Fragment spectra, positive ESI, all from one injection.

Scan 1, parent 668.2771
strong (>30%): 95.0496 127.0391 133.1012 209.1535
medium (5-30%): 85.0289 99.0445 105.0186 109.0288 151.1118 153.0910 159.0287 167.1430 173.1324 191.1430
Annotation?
C28H46NO17+; most likely C28H42O17 as [M+NH4]+. No structure assigned. Confidence 0.92. Elutes at 194 s.

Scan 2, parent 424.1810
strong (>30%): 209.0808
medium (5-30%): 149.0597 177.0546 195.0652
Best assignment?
Peaks explained: 209.0808 C11H13O4+, 195.0652 C10H11O4+, 177.0546 C10H9O3+, 149.0597 C9H9O2+. C17H30NO11+; most likely C17H26O11 as [M+NH4]+. No structure assigned. Confidence 0.99. Elutes at 194 s.
Chance of each structure for C17H26O11 [M+NH4]+: 0.29 Ipolamiide, COC(=O)C1=COC(OC2OC(CO)C(O)C(O)C2O)C2C(C)(O)CCC12O; 0.06 5,9-epi-penstemoside, COC(=O)C1=COC(OC2OC(CO)C(O)C(O)C2O)C2C(C)CC(O)C12O; 0.06 Shanzhiside methyl ester, COC(=O)C1=COC(OC2OC(CO)C(O)C(O)C2O)C2C1C(O)CC2(C)O; 0.59 other

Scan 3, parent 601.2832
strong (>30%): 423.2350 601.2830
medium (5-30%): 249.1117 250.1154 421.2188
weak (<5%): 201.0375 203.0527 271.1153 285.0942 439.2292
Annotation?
Fragment formulas: 423.2350 C21H36NaO7+, 285.0942 C11H18NaO7+, 249.1117 C14H17O4+, 203.0527 C6H12NaO6+. C27H46NaO13+; most likely C27H46O13 as [M+Na]+. No structure assigned. Confidence 0.99. Elutes at 196 s.
Chance of each structure for C27H46O13 [M+Na]+: 0.14 CC(=CCOC1OC(CO)C(O)C(O)C1O)CCC=C(C)C(O)CC=C(C)COC1OC(CO)C(O)C(O)C1O (in silico); 0.86 other

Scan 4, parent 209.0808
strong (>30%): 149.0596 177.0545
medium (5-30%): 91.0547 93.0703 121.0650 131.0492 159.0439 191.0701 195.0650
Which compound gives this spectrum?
Fragments: 191.0701 C11H11O3+, 177.0545 C10H9O3+, 159.0439 C10H7O2+, 149.0596 C9H9O2+, 121.0650 C8H9O+, 93.0703 C7H9+. Ion formula C11H13O4+; adduct and structure open. Possibly formed in the source. Confidence 1.00. Elutes at 197 s.

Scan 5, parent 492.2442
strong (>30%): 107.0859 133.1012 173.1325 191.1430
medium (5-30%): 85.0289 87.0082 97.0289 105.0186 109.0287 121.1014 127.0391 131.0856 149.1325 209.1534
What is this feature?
Main product ions: 191.1430 C13H19O+, 173.1325 C13H17+, 133.1012 C10H13+, 107.0859 C8H11+. C22H38NO11+; most likely C22H34O11 as [M+NH4]+. No structure assigned. Confidence 0.98. Elutes at 197 s.

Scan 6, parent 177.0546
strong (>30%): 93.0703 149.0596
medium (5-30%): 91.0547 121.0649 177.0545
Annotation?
Fragments: 149.0596 C9H9O2+, 121.0649 C8H9O+, 93.0703 C7H9+, 91.0547 C7H7+. Ion formula C10H9O3+; adduct and structure open. Class: Benzofurans. Confidence 1.00. Elutes at 198 s.

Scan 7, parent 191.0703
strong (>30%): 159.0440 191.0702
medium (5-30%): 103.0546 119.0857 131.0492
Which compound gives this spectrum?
Fragments: 159.0440 C10H7O2+, 131.0492 C9H7O+, 119.0857 C9H11+. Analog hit: Sinapyl alcohol | COc1cc(C=CCO)cc(OC)c1O | [M+H-H2O]+ | delta -2.0157 | -H2. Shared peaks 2, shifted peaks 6. Ion formula C11H11O3+. The scaffold is a hypothesis. May be an in-source fragment of scan 4. Elutes at 198 s.

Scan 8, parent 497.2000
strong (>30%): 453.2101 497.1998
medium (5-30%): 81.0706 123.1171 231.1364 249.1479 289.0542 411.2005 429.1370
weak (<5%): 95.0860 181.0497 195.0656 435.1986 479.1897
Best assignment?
Fragments: 453.2101 C21H34NaO9+, 411.2005 C19H32NaO8+, 123.1171 C9H15+, 81.0706 C6H9+. C22H34NaO11+; most likely C22H34O11 as [M+Na]+. No structure assigned. Confidence 0.96. Elutes at 199 s.

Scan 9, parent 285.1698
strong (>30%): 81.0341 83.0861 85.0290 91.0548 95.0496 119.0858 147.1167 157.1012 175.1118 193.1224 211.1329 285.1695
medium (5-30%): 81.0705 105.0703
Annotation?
Main product ions: 193.1224 C12H17O2+, 83.0861 C6H11+, 81.0341 C5H5O+. Ion formula C15H25O5+; adduct and structure open. Class: Fatty Acyls. Confidence 1.00. Elutes at 200 s.

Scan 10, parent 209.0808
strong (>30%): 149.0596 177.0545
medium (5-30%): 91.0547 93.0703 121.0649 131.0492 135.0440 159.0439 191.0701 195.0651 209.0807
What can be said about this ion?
Assigned ions: 195.0651 C10H11O4+, 191.0701 C11H11O3+, 177.0545 C10H9O3+, 149.0596 C9H9O2+. Ion formula C11H13O4+; adduct and structure open. Confidence 1.00. Elutes at 203 s.

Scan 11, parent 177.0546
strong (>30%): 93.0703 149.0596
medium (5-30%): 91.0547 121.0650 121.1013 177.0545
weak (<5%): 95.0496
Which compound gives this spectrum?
Fragments: 149.0596 C9H9O2+, 93.0703 C7H9+. Ion formula C10H9O3+; adduct and structure open. Confidence 1.00. Elutes at 203 s.

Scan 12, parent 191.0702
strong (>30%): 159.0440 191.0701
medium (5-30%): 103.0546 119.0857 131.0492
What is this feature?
Fragment formulas: 159.0440 C10H7O2+, 131.0492 C9H7O+, 119.0857 C9H11+, 103.0546 C8H7+. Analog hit: Sinapyl alcohol | COc1cc(C=CCO)cc(OC)c1O | [M+H-H2O]+ | delta -2.0157 | -H2. 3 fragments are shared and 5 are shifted. Ion formula C11H11O3+. The link is tentative. May be an in-source fragment of scan 10. Elutes at 203 s.

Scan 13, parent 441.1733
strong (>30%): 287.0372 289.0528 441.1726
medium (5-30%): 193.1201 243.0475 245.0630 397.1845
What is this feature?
Peaks explained: 289.0528 C9H14NaO9+, 287.0372 C9H12NaO9+, 243.0475 C8H12NaO7+. C19H30NaO10+; most likely C19H30O10 as [M+Na]+. No structure assigned. Confidence 0.99. Elutes at 204 s.

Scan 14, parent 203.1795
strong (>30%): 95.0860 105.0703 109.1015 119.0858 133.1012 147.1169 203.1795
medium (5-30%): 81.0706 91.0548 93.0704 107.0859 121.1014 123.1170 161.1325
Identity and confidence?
Fragment formulas: 147.1169 C11H15+, 133.1012 C10H13+, 119.0858 C9H11+, 109.1015 C8H13+, 105.0703 C8H9+, 95.0860 C7H11+. Ion formula C15H23+; adduct and structure open. Confidence 1.00. Elutes at 207 s.

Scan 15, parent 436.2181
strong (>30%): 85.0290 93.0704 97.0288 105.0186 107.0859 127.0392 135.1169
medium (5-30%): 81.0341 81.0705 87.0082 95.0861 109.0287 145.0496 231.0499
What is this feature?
Main product ions: 135.1169 C10H15+, 127.0392 C6H7O3+, 107.0859 C8H11+, 105.0186 C3H5O4+, 93.0704 C7H9+, 85.0290 C4H5O2+. C19H34NO10+; most likely C19H30O10 as [M+NH4]+. No structure assigned. Confidence 0.99. Elutes at 208 s.
Chance of each structure for C19H30O10 [M+NH4]+: 0.11 CC(C)C1=CC(OC2OC(COC(=O)CC(=O)O)C(O)C(O)C2O)C(C)(O)CC1; 0.04 CC(C)C1=C(OC2OC(COC(=O)CC(=O)O)C(O)C(O)C2O)CC(C)(O)CC1; 0.85 other

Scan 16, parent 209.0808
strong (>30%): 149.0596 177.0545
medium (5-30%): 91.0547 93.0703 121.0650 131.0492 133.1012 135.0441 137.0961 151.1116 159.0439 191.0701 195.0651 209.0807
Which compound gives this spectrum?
Fragment formulas: 195.0651 C10H11O4+, 191.0701 C11H11O3+, 177.0545 C10H9O3+, 149.0596 C9H9O2+. Ion formula C11H13O4+; adduct and structure open. Confidence 1.00. Elutes at 209 s.

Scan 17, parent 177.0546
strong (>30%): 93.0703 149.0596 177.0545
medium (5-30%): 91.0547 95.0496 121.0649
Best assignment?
Assigned ions: 149.0596 C9H9O2+, 93.0703 C7H9+. Ion formula C10H9O3+; adduct and structure open. Confidence 1.00. Elutes at 209 s.

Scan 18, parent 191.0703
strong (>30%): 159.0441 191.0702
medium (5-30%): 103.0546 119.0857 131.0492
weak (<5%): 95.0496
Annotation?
Fragments: 159.0441 C10H7O2+, 131.0492 C9H7O+, 119.0857 C9H11+, 103.0546 C8H7+. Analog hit: Sinapyl alcohol | COc1cc(C=CCO)cc(OC)c1O | [M+H-H2O]+ | delta -2.0157 | -H2. 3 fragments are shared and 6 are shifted. Ion formula C11H11O3+. The link is tentative. Elutes at 213 s.

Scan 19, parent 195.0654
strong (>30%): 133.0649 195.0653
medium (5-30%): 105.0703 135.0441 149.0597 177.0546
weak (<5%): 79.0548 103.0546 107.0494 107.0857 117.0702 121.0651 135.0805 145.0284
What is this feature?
Main product ions: 177.0546 C10H9O3+, 133.0649 C9H9O+. Ion formula C10H11O4+; adduct and structure open. Confidence 1.00. Elutes at 213 s.

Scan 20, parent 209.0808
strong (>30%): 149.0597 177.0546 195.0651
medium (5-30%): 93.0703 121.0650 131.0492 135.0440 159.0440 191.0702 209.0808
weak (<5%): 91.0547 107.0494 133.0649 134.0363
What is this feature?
Fragments: 177.0546 C10H9O3+, 149.0597 C9H9O2+. Ion formula C11H13O4+; adduct and structure open. Confidence 1.00. Elutes at 214 s.

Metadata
Organism or sample type: Stachytarpheta cayennensis
MS platform: Q Exactive
Preparation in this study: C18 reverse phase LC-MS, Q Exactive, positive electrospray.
Extract: methanol-water (4:1)
Method: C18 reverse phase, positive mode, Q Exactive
Latitude and longitude as deposited: 21.63 N, 158.04 W
Material: plant
Data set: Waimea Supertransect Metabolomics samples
